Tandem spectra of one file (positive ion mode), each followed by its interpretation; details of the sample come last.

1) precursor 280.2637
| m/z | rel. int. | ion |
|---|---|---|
| 81.070 | 84 | C6H9+ loss of C12H25NO |
| 83.086 | 52 | C6H11+ loss of C12H23NO |
| 91.054 | 15 | C7H7+ loss of C11H27NO |
| 93.070 | 28 | C7H9+ loss of C11H25NO |
| 95.086 | 98 | C7H11+ loss of C11H23NO |
| 97.101 | 45 | C7H13+ loss of C11H21NO |
| 100.076 | 17 | C5H10NO+ loss of C13H24 |
| 105.070 | 12 | C8H9+ loss of C10H25NO |
| 107.085 | 21 | C8H11+ loss of C10H23NO |
| 109.101 | 65 | C8H13+ loss of C10H21NO |
| 114.091 | 13 | C6H12NO+ loss of C12H22 |
| 119.085 | 23 | C9H11+ loss of C9H23NO |
| 121.101 | 34 | C9H13+ loss of C9H21NO |
| 123.117 | 31 | C9H15+ loss of C9H19NO |
| 128.107 | 13 | C7H14NO+ loss of C11H20 |
| 133.101 | 27 | C10H13+ loss of C8H21NO |
| 135.117 | 26 | C10H15+ loss of C8H19NO |
| 147.117 | 31 | C11H15+ loss of C7H19NO |
| 149.133 | 21 | C11H17+ loss of C7H17NO |
| 161.132 | 24 |  |
| 163.148 | 16 | C12H19+ loss of C6H15NO |
| 165.164 | 20 | C12H21+ loss of C6H13NO |
| 175.148 | 14 |  |
| 179.179 | 13 | C13H23+ loss of C5H11NO |
| 189.163 | 13 |  |
| 245.226 | 73 | C18H29+ loss of H2O + NH3 |
| 263.237 | 100 | C18H31O+ loss of NH3 |
| 280.264 | 57 | C18H34NO+ precursor |
Call: The ion is C18H34NO+. RT = 366 s

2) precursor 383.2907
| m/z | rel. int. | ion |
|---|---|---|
| 111.044 | 4 | C6H7O2+ |
| 121.101 | 18 | C9H13+ |
| 125.060 | 4 | C7H9O2+ |
| 134.096 | 10 | C9H12N+ |
| 148.112 | 10 | C10H14N+ |
| 149.096 | 13 | C10H13O+ |
| 166.123 | 14 | C10H16NO+ |
| 167.107 | 19 | C10H15O2+ |
| 176.107 | 23 | C11H14NO+ |
| 194.117 | 100 | C11H16NO2+ loss of C10H23NO2 |
| 212.128 | 67 | C11H18NO3+ loss of C10H21NO |
| 254.139 | 4 |  |
| 324.254 | 8 | C19H34NO3+ loss of C2H5NO |
Call: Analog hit: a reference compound | CC(=O)OCCc1ccc(OCC(O)CNC(C)(C)C)cc1 | [M+NH4]+ | delta +56.0626 | +C4H8. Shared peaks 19, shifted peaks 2. That gives C21H35NO4 ([M+NH4]+). RT = 376 s

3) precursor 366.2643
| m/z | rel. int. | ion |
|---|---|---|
| 81.070 | 4 |  |
| 93.070 | 5 | C7H9+ |
| 96.044 | 11 | C5H6NO+ |
| 107.086 | 3 |  |
| 111.044 | 6 | C6H7O2+ |
| 121.101 | 31 | C9H13+ |
| 125.060 | 6 | C7H9O2+ |
| 131.086 | 4 |  |
| 134.096 | 15 | C9H12N+ |
| 139.111 | 4 | C9H15O+ |
| 148.112 | 13 | C10H14N+ |
| 149.096 | 18 | C10H13O+ |
| 166.123 | 18 | C10H16NO+ |
| 167.107 | 31 | C10H15O2+ loss of C11H21NO2 |
| 176.107 | 24 | C11H14NO+ loss of C10H22O3 |
| 194.117 | 100 | C11H16NO2+ loss of C10H20O2 |
| 212.128 | 90 | C11H18NO3+ loss of C10H18O |
| 212.149 | 3 |  |
| 237.160 | 5 |  |
| 324.254 | 12 | C19H34NO3+ loss of C2H2O |
Call: The ion is C21H36NO4+. RT = 378 s

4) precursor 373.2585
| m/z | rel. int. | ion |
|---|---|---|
| 90.977 | 8 |  |
| 95.085 | 21 | C7H11+ |
| 99.044 | 5 | C5H7O2+ |
| 114.110 | 5 |  |
| 123.080 | 42 | C8H11O+ |
| 141.091 | 31 | C8H13O2+ |
| 151.075 | 77 | C9H11O2+ |
| 155.106 | 68 | C9H15O2+ |
| 169.085 | 31 | C9H13O3+ |
| 183.102 | 20 | C10H15O3+ loss of C10H22O3 |
| 187.096 | 11 | C9H15O4+ loss of C11H22O2 |
| 197.081 | 100 | C10H13O4+ loss of C10H24O2 |
| 201.112 | 21 | C10H17O4+ loss of C10H20O2 |
| 215.127 | 12 | C11H19O4+ loss of C9H18O2 |
| 229.107 | 23 | C11H17O5+ loss of C9H20O |
Call: Ion C20H37O6+, likely [M+H]+ of C20H36O6; structure open. RT = 378 s

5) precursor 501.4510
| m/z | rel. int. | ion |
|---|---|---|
| 79.054 | 5 | C6H7+ |
| 81.070 | 84 | C6H9+ |
| 83.086 | 43 | C6H11+ |
| 88.061 | 4 |  |
| 93.070 | 7 | C7H9+ |
| 95.086 | 100 | C7H11+ |
| 97.065 | 5 | C6H9O+ |
| 97.101 | 56 | C7H13+ |
| 109.101 | 74 | C8H13+ |
| 111.117 | 27 | C8H15+ |
| 121.101 | 8 | C9H13+ |
| 123.117 | 38 | C9H15+ |
| 125.133 | 8 | C9H17+ |
| 133.101 | 5 | C10H13+ |
| 135.117 | 9 | C10H15+ |
| 137.133 | 17 | C10H17+ |
| 149.133 | 5 | C11H17+ |
| 151.149 | 6 | C11H19+ |
| 165.163 | 7 | C12H21+ |
| 179.179 | 7 | C13H23+ |
| 236.887 | 4 |  |
| 254.139 | 4 |  |
| 277.256 | 4 |  |
| 321.281 | 8 |  |
| 333.317 | 5 |  |
| 429.410 | 16 | C30H53O+ loss of H8O4 |
| 447.419 | 43 | C30H55O2+ loss of 3 H2O |
| 465.428 | 6 | C30H57O3+ loss of 2 H2O |
Call: Ion C30H61O5+, likely [M+H]+ of C30H60O5; structure open. RT = 384 s.
Possible structures for C30H60O5 [M+H]+ (probability): 0.06 15,28,30-trihydroxytriacontanoic acid, O=C(O)CCCCCCCCCCCCCC(O)CCCCCCCCCCCCC(O)CCO; 0.04 2-[2,2,3,3-tetrakis(2-hydroxyethyl)cycloicosyl]ethanol, OCCC1CCCCCCCCCCCCCCCCCC(CCO)(CCO)C1(CCO)CCO; 0.90 not listed

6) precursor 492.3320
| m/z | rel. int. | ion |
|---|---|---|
| 87.044 | 17 | C4H7O2+ |
| 131.085 | 4 |  |
| 173.132 | 100 | C13H17+ |
| 185.132 | 8 | C14H17+ |
| 255.210 | 16 | C19H27+ |
| 327.232 | 27 | C22H31O2+ loss of C6H15NO4 |
Call: Ion C28H46NO6+, likely [M+NH4]+ of C28H42O6; structure open. RT = 399 s.
Possible structures for C28H42O6 [M+NH4]+ (probability): 0.21 CC(=O)OCCOCCOCCOC(=O)C1(C)CCCC2(C)c3ccc(C(C)C)cc3CCC12 (in silico); 0.79 not listed

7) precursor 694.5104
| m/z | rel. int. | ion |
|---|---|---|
| 81.070 | 16 | C6H9+ |
| 83.086 | 4 |  |
| 89.060 | 22 | C4H9O2+ |
| 95.086 | 16 | C7H11+ |
| 109.101 | 7 | C8H13+ |
| 133.086 | 13 | C6H13O3+ |
| 184.073 | 7 |  |
| 307.263 | 100 | C20H35O2+ |
Call: Ion C36H72NO11+, likely [M+NH4]+ of C36H68O11; structure open. Class: Fatty Acyls. RT = 402 s.
Possible structures for C36H68O11 [M+NH4]+ (probability): 0.22 CCCCCC=CCC=CCCCCCCCC(=O)OCCOCCOCCOCCOCCOCCOCCOCCOCCO (in silico); 0.78 not listed

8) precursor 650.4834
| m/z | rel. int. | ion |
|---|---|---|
| 81.070 | 13 | C6H9+ |
| 89.060 | 15 |  |
| 95.086 | 12 | C7H11+ |
| 109.101 | 6 | C8H13+ |
| 133.086 | 10 |  |
| 307.263 | 100 | C20H35O2+ |
Call: Ion C34H68NO10+, likely [M+NH4]+ of C34H64O10; structure open. RT = 407 s.
Possible structures for C34H64O10 [M+NH4]+ (probability): 0.19 CCCCCC=CCC=CCCCCCCCC(=O)OCCOCCOCCOCCOCCOCCOCCOCCO (in silico); 0.81 not listed

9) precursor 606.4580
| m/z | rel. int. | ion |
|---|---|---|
| 81.070 | 16 | C6H9+ |
| 83.086 | 4 |  |
| 89.060 | 13 |  |
| 95.086 | 13 | C7H11+ |
| 109.101 | 8 | C8H13+ |
| 133.086 | 6 |  |
| 307.263 | 100 | C20H35O2+ |
Call: Ion C32H64NO9+, likely [M+NH4]+ of C32H60O9; structure open. RT = 410 s.
Possible structures for C32H60O9 [M+NH4]+ (probability): 0.18 CCCCCC=CCC=CCCCCCCCC(=O)OCCOCCOCCOCCOCCOCCOCCO (in silico); 0.82 not listed

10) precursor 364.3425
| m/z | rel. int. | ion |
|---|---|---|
| 85.101 | 17 | C6H13+ |
| 89.060 | 100 |  |
| 107.070 | 5 | C4H11O3+ |
| 133.086 | 25 |  |
| 151.097 | 63 | C6H15O4+ |
| 347.315 | 17 | C20H43O4+ loss of NH3 |
Call: Ion C20H46NO4+, likely [M+NH4]+ of C20H42O4; structure open. Class: Organooxygen compounds. RT = 421 s.
Possible structures for C20H42O4 [M+NH4]+ (probability): 0.59 2-[2-(2-tetradecoxyethoxy)ethoxy]ethanol, CCCCCCCCCCCCCCOCCOCCOCCO; 0.41 not listed

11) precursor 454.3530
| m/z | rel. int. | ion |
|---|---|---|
| 125.133 | 7 | C9H17+ |
| 133.086 | 6 |  |
| 135.117 | 22 | C10H15+ |
| 149.132 | 3 |  |
| 177.164 | 36 | C13H21+ |
| 189.164 | 16 | C14H21+ |
| 259.242 | 100 | C19H31+ loss of C7H17NO5 |
| 331.263 | 6 |  |
Call: The ion is C26H48NO5+. RT = 422 s

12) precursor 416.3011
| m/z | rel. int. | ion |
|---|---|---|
| 79.054 | 4 | C6H7+ |
| 81.070 | 4 | C6H9+ |
| 97.028 | 5 | C5H5O2+ |
| 107.049 | 3 |  |
| 125.060 | 20 | C7H9O2+ |
| 135.044 | 7 | C8H7O2+ |
| 153.055 | 35 | C8H9O3+ |
| 171.065 | 100 | C8H11O4+ |
| 181.049 | 4 |  |
| 227.128 | 25 | C12H19O4+ loss of C10H23NO2 |
Call: The ion is C22H42NO6+. RT = 434 s

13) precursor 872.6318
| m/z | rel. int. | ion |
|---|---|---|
| 87.044 | 3 |  |
| 89.060 | 20 | C4H9O2+ |
| 95.086 | 3 |  |
| 133.086 | 13 | C6H13O3+ |
| 177.113 | 4 |  |
| 309.279 | 100 | C20H37O2+ |
Call: Ion C44H90NO15+, likely [M+NH4]+ of C44H86O15; structure open. RT = 437 s.
Possible structures for C44H86O15 [M+NH4]+ (probability): 0.20 CCCCCCCCC=CCCCCCCCC(=O)OCCOCCOCCOCCOCCOCCOCCOCCOCCOCCOCCOCCOCCO (in silico); 0.80 not listed

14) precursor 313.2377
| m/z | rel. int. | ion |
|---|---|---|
| 99.044 | 53 | C5H7O2+ |
| 127.039 | 100 | C6H7O3+ loss of C12H26O |
| 145.050 | 6 | C6H9O4+ loss of C12H24 |
| 183.102 | 14 | C10H15O3+ loss of C8H18O |
Call: Ion C18H33O4+, likely [M+H]+ of C18H32O4; structure open. Class: Fatty Acyls. RT = 438 s

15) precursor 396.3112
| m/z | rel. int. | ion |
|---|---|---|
| 75.037 | 3 |  |
| 95.085 | 6 | C7H11+ |
| 97.981 | 4 |  |
| 105.131 | 4 |  |
| 109.101 | 20 | C8H13+ |
| 119.085 | 10 | C9H11+ |
| 121.101 | 8 | C9H13+ |
| 136.112 | 100 | C9H14N+ |
| 137.096 | 19 | C9H13O+ |
| 150.091 | 38 | C9H12NO+ |
| 155.106 | 33 | C9H15O2+ |
| 164.107 | 37 | C10H14NO+ |
| 168.102 | 29 | C9H14NO2+ |
| 182.118 | 72 | C10H16NO2+ |
| 192.101 | 14 | C11H14NO2+ |
| 200.128 | 16 | C10H18NO3+ loss of C13H24O |
| 210.113 | 87 | C11H16NO3+ loss of C12H26O |
| 228.123 | 98 | C11H18NO4+ loss of C12H24 |
| 266.176 | 13 | C15H24NO3+ loss of C8H18O |
| 281.343 | 4 |  |
Call: The ion is C23H42NO4+. RT = 443 s

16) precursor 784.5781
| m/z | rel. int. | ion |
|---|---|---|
| 89.060 | 16 | C4H9O2+ |
| 133.086 | 11 | C6H13O3+ |
| 309.279 | 100 | C20H37O2+ |
Call: Ion C40H82NO13+, likely [M+NH4]+ of C40H78O13; structure open. RT = 443 s.
Possible structures for C40H78O13 [M+NH4]+ (probability): 0.20 CCCCCCCCC=CCCCCCCCC(=O)OCCOCCOCCOCCOCCOCCOCCOCCOCCOCCOCCO (in silico); 0.80 not listed

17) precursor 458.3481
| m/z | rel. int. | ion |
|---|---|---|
| 79.054 | 4 | C6H7+ |
| 81.070 | 5 | C6H9+ |
| 109.065 | 51 | C7H9O+ |
| 137.060 | 6 | C8H9O2+ |
| 153.055 | 9 | C8H9O3+ |
| 181.049 | 100 | C9H9O4+ |
| 199.060 | 31 | C9H11O5+ |
Call: The ion is C25H48NO6+. RT = 455 s

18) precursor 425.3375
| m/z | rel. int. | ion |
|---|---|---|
| 121.101 | 8 | C9H13+ |
| 134.096 | 8 | C9H12N+ |
| 148.112 | 8 | C10H14N+ |
| 149.096 | 8 | C10H13O+ |
| 166.123 | 16 | C10H16NO+ |
| 167.107 | 11 | C10H15O2+ |
| 176.107 | 23 | C11H14NO+ |
| 194.117 | 70 | C11H16NO2+ |
| 204.102 | 5 | C12H14NO2+ |
| 212.128 | 10 | C11H18NO3+ |
| 222.113 | 100 | C12H16NO3+ |
| 240.123 | 71 | C12H18NO4+ loss of C12H27N |
| 278.175 | 18 |  |
Call: Ion C24H45N2O4+, likely [M+NH4]+ of C24H41NO4; structure open. RT = 457 s

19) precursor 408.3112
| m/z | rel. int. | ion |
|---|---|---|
| 95.086 | 4 |  |
| 96.081 | 4 | C6H10N+ |
| 107.085 | 4 |  |
| 121.101 | 16 | C9H13+ |
| 125.060 | 5 | C7H9O2+ |
| 131.086 | 3 |  |
| 134.096 | 13 | C9H12N+ |
| 148.112 | 18 | C10H14N+ |
| 149.096 | 15 | C10H13O+ |
| 166.123 | 27 | C10H16NO+ |
| 167.106 | 15 | C10H15O2+ |
| 172.112 | 3 |  |
| 176.107 | 27 | C11H14NO+ |
| 194.118 | 87 | C11H16NO2+ |
| 204.102 | 5 | C12H14NO2+ |
| 212.128 | 10 | C11H18NO3+ loss of C13H24O |
| 222.113 | 100 | C12H16NO3+ loss of C12H26O |
| 240.123 | 54 | C12H18NO4+ loss of C12H24 |
Call: The ion is C24H42NO4+. RT = 458 s

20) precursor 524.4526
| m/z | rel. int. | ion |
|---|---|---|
| 76.025 | 3 |  |
| 85.101 | 26 | C6H13+ |
| 87.044 | 8 | C4H7O2+ |
| 87.081 | 5 | C5H11O+ |
| 89.060 | 100 |  |
| 131.107 | 25 | C7H15O2+ |
| 257.247 | 23 | C16H33O2+ |
| 264.123 | 7 |  |
| 315.289 | 17 |  |
| 425.330 | 5 |  |
| 507.423 | 5 | C28H59O7+ loss of NH3 |
Call: Ion C28H62NO7+, likely [M+NH4]+ of C28H58O7; structure open. Class: Organooxygen compounds. RT = 460 s

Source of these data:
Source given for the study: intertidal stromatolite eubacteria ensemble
Mass spectrometer: Q Exactive
Preparation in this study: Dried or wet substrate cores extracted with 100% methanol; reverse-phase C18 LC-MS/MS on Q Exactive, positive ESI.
Study design: Stromatolite substrate cores from an intertidal barrage pool were sampled in triplicate at flagged sites over two days, with a few samples from a second site. The study profiles metabolites by depth in the core and by pool region, paired with water DOM samples.
Sample metadata: time: day 2; core depth: 0-1cm; setting: Middle of pool; extract: methanol (100%); material: stromatolite substrate core; method: C18 reverse phase, positive ESI, Q Exactive
Project: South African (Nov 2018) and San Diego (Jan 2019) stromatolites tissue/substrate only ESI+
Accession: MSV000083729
